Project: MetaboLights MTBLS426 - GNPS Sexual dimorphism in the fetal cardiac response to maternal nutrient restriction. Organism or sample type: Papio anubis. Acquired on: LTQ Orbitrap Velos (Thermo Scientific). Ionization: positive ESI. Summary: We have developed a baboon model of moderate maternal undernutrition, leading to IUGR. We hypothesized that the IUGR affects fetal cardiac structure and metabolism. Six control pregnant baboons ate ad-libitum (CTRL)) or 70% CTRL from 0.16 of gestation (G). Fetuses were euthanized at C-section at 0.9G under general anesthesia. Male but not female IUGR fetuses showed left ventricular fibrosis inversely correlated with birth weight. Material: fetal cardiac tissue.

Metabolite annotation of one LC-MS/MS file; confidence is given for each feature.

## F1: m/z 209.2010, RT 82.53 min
strong (>30%): 209.201 [C13H25N2+ precursor]
medium (5-30%): 100.112 [C6H14N+] 182.190 [C12H24N+ loss of HCN]
weak (<5%): 139.123 [C8H15N2+ loss of C5H10] 152.143 [C10H18N+ loss of C3H7N] 153.139 [C9H17N2+ loss of C4H8] 166.159 [C11H20N+ loss of C2H5N]
Interpretation: Ion C13H25N2+, likely [M+H]+ of C13H24N2; structure open. Estimated probability 0.82.

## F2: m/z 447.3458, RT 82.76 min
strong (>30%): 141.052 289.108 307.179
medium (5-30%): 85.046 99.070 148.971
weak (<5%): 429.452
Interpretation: Unassigned.

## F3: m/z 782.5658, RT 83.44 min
strong (>30%): 184.073
medium (5-30%): 146.982 [C2H5NaO4P+] 577.518 599.499 [C37H68NaO4+] 723.487
Interpretation: The ion is C42H82NNaO8P+. Class: Glycerophospholipids. Estimated probability 0.97.

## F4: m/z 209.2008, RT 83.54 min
strong (>30%): 209.201 [C13H25N2+ precursor]
medium (5-30%): 100.112 [C6H14N+] 182.190 [C12H24N+ loss of HCN]
weak (<5%): 139.123 [C8H15N2+ loss of C5H10] 153.139 [C9H17N2+ loss of C4H8] 166.159 [C11H20N+ loss of C2H5N]
Interpretation: Ion C13H25N2+, likely [M+H]+ of C13H24N2; structure open. Estimated probability 0.82.

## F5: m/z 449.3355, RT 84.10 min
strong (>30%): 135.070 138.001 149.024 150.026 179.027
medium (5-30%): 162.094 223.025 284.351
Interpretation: No confident match or formula.

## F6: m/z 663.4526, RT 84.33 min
strong (>30%): 495.265 [C30H40O4P+] 551.328 [C34H48O4P+]
medium (5-30%): 439.203 [C26H32O4P+] 607.391 [C38H56O4P+ loss of C4H8]
Interpretation: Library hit: Tris(2,4-di-tert-butylphenyl)phosphate; C42H63O4P; [M+H]+; CC(C)(C)c1ccc(OP(=O)(Oc2ccc(C(C)(C)C)cc2C(C)(C)C)Oc2ccc(C(C)(C)C)cc2C(C)(C)C)c(C(C)(C)C)c1.

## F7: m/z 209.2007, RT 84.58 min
strong (>30%): 209.201 [C13H25N2+ precursor]
medium (5-30%): 100.112 [C6H14N+] 182.190 [C12H24N+ loss of HCN]
weak (<5%): 139.123 [C8H15N2+ loss of C5H10] 152.143 [C10H18N+ loss of C3H7N] 153.139 [C9H17N2+ loss of C4H8] 166.159 [C11H20N+ loss of C2H5N]
Interpretation: Ion C13H25N2+, likely [M+H]+ of C13H24N2; structure open. Estimated probability 0.82.

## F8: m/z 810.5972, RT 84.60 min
strong (>30%): 184.073
medium (5-30%): 125.000 146.982 [C2H5NaO4P+] 626.585 627.593 [C39H79O5+]
Interpretation: The ion is C44H86NNaO8P+. Class: Glycerophospholipids. Estimated probability 0.95.

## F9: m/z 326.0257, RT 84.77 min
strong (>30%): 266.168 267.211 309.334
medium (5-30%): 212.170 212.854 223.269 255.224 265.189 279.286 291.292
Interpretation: Unassigned.

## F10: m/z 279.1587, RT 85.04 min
strong (>30%): 95.085 [C7H11+] 149.023 [C8H5O3+] 261.057
medium (5-30%): 121.101 [C9H13+]
Interpretation: Ion C16H23O4+, likely [M+H]+ of C16H22O4; structure open. Class: Benzene and substituted derivatives. Estimated probability 0.92.
Structure candidates for C16H22O4 [M+H]+, most likely first: Dibutyl phthalate, CCCCOC(=O)c1ccccc1C(=O)OCCCC: 27% | something else: 73%

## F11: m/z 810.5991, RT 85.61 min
strong (>30%): 184.073 [C5H15NO4P+]
medium (5-30%): 146.982 605.549 [C39H73O4+] 626.584 627.526 627.596 750.580 [C44H81NO6P+ loss of C2H4O2]
Interpretation: Ion C46H85NO8P+, likely [M+H]+ of C46H84NO8P; structure open. Class: Glycerophospholipids. Estimated probability 0.98.

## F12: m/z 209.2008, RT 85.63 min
strong (>30%): 209.201 [C13H25N2+ precursor]
medium (5-30%): 100.112 [C6H14N+] 182.190 [C12H24N+ loss of HCN]
weak (<5%): 139.123 [C8H15N2+ loss of C5H10] 153.139 [C9H17N2+ loss of C4H8] 166.159 [C11H20N+ loss of C2H5N]
Interpretation: Ion C13H25N2+, likely [M+H]+ of C13H24N2; structure open. Estimated probability 0.82.

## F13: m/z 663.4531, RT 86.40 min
strong (>30%): 495.265 [C30H40O4P+] 551.328 [C34H48O4P+]
medium (5-30%): 439.203 [C26H32O4P+] 607.391 [C38H56O4P+ loss of C4H8]
Interpretation: Neutral formula C42H63O4P ([M+H]+); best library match Tris(2,4-di-tert-butylphenyl)phosphate, SMILES CC(C)(C)c1ccc(OP(=O)(Oc2ccc(C(C)(C)C)cc2C(C)(C)C)Oc2ccc(C(C)(C)C)cc2C(C)(C)C)c(C(C)(C)C)c1. Belongs to Organic phosphoric acids and derivatives.

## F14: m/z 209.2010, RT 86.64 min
strong (>30%): 209.201 [C13H25N2+ precursor]
medium (5-30%): 100.112 [C6H14N+] 182.190 [C12H24N+ loss of HCN]
weak (<5%): 139.123 [C8H15N2+ loss of C5H10] 153.139 [C9H17N2+ loss of C4H8] 166.159 [C11H20N+ loss of C2H5N]
Interpretation: Ion C13H25N2+, likely [M+H]+ of C13H24N2; structure open. Estimated probability 0.82.

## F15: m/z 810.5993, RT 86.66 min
strong (>30%): 184.073 [C5H15NO4P+]
medium (5-30%): 125.000 [C2H6O4P+] 146.982 626.584 627.593 [C39H79O5+]
Interpretation: Ion C46H85NO8P+, likely [M+H]+ of C46H84NO8P; structure open. Class: Glycerophospholipids. Estimated probability 0.97.

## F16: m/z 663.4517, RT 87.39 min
strong (>30%): 495.265 [C30H40O4P+] 551.328 [C34H48O4P+]
medium (5-30%): 439.203 [C26H32O4P+] 607.390 [C38H56O4P+ loss of C4H8]
Interpretation: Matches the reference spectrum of Tris(2,4-di-tert-butylphenyl)phosphate. Formula C42H63O4P, ion [M+H]+, structure CC(C)(C)c1ccc(OP(=O)(Oc2ccc(C(C)(C)C)cc2C(C)(C)C)Oc2ccc(C(C)(C)C)cc2C(C)(C)C)c(C(C)(C)C)c1. (Organic acids and derivatives / Organic phosphoric acids and derivatives)

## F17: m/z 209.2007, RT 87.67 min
strong (>30%): 209.201 [C13H25N2+ precursor]
medium (5-30%): 100.112 [C6H14N+] 182.190 [C12H24N+ loss of HCN]
weak (<5%): 139.123 [C8H15N2+ loss of C5H10] 153.139 [C9H17N2+ loss of C4H8] 166.159 [C11H20N+ loss of C2H5N]
Interpretation: Ion C13H25N2+, likely [M+H]+ of C13H24N2; structure open. Estimated probability 0.82.

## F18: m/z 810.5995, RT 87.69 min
strong (>30%): 184.073 [C5H15NO4P+]
medium (5-30%): 125.000 [C2H6O4P+] 146.982 626.584 627.592 [C39H79O5+]
weak (<5%): 605.549 [C39H73O4+]
Interpretation: Ion C46H85NO8P+, likely [M+H]+ of C46H84NO8P; structure open. Class: Glycerophospholipids. Estimated probability 0.97.

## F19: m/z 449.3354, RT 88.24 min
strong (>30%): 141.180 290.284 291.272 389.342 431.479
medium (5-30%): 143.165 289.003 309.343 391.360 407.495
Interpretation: Not annotated.

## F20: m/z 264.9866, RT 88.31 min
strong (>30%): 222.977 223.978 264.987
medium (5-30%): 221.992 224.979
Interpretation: Unassigned.
